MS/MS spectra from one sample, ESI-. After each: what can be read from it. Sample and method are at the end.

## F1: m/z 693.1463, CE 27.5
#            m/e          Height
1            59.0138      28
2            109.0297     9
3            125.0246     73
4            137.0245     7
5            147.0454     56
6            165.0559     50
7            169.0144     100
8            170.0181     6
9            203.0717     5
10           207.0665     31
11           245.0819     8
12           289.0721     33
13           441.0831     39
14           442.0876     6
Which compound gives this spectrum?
Ion C34H29O16-, likely [M-H]- of C34H30O16; structure open.
Peaks:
- 59.0138: C2H3O2-
- 109.0297: C6H5O2-
- 125.0246: C6H5O3-
- 137.0245: C7H5O3-
- 147.0454: C9H7O2-
- 165.0559: C9H9O3-
- 169.0144: C7H5O5-
- 203.0717: C12H11O3-
- 207.0665: C11H11O4-
- 245.0819: C14H13O4-
- 289.0721: C15H13O6-
- 441.0831: C22H17O10-

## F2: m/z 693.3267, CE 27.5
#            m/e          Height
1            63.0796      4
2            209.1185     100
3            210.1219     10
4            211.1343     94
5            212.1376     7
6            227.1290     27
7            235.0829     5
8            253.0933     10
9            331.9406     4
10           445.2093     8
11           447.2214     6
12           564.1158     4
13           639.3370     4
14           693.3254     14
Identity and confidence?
Unknown.

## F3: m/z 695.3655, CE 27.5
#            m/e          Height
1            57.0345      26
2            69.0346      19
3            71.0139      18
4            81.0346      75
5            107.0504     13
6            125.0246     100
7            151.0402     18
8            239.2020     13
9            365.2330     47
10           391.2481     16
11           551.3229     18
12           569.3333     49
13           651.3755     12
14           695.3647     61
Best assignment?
Tentative composition C36H55O13-.
Peaks:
- 57.0345: C3H5O-
- 69.0346: C4H5O-
- 71.0139: C3H3O2-
- 81.0346: C5H5O-
- 107.0504: C7H7O-
- 125.0246: C6H5O3-
- 151.0402: C8H7O3-
- 239.2020: C15H27O2-
- 365.2330: C21H33O5-
- 551.3229: C30H47O9-
- 569.3333: C30H49O10-
- 651.3755: C35H55O11-
- 695.3647: C36H55O13- precursor

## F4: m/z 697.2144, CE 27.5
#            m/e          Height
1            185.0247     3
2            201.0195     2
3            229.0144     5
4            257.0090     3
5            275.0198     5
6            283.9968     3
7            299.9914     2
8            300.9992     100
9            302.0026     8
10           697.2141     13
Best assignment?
Unassigned.

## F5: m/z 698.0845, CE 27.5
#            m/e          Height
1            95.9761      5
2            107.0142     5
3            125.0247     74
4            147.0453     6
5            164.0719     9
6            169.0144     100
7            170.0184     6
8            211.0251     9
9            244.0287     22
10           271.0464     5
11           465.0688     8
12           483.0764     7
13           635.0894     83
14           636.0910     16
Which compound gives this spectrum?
Unassigned.

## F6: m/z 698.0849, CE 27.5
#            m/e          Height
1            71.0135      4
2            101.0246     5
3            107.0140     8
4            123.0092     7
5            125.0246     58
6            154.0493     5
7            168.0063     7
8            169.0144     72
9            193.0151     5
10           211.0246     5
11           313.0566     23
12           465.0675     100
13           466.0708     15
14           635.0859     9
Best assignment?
No confident match or formula.

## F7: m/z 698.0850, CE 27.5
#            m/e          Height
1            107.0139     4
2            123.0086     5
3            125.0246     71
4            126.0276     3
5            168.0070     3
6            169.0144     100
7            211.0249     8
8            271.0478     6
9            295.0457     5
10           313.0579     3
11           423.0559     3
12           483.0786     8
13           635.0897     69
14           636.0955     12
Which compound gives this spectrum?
Not annotated.

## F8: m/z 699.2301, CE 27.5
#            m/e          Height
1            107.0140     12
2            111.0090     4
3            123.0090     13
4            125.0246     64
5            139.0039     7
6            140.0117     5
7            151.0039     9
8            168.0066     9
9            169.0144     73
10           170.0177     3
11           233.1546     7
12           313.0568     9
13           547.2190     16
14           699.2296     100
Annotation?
Ion C35H39O15-, likely [M-H]- of C35H40O15; structure open.
Peaks:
- 111.0090: C5H3O3-
- 125.0246: C6H5O3-
- 168.0066: C7H4O5-•
- 169.0144: C7H5O5-
- 233.1546: C15H21O2-
- 313.0568: C13H13O9-
- 547.2190: C28H35O11-
- 699.2296: C35H39O15- precursor

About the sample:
Organism listed for the study: Persicaria chinensis
Acquired on: Q Exactive
Title: Reference metabolome of Persicaria chinensis, several tissues, redundant spectra removed
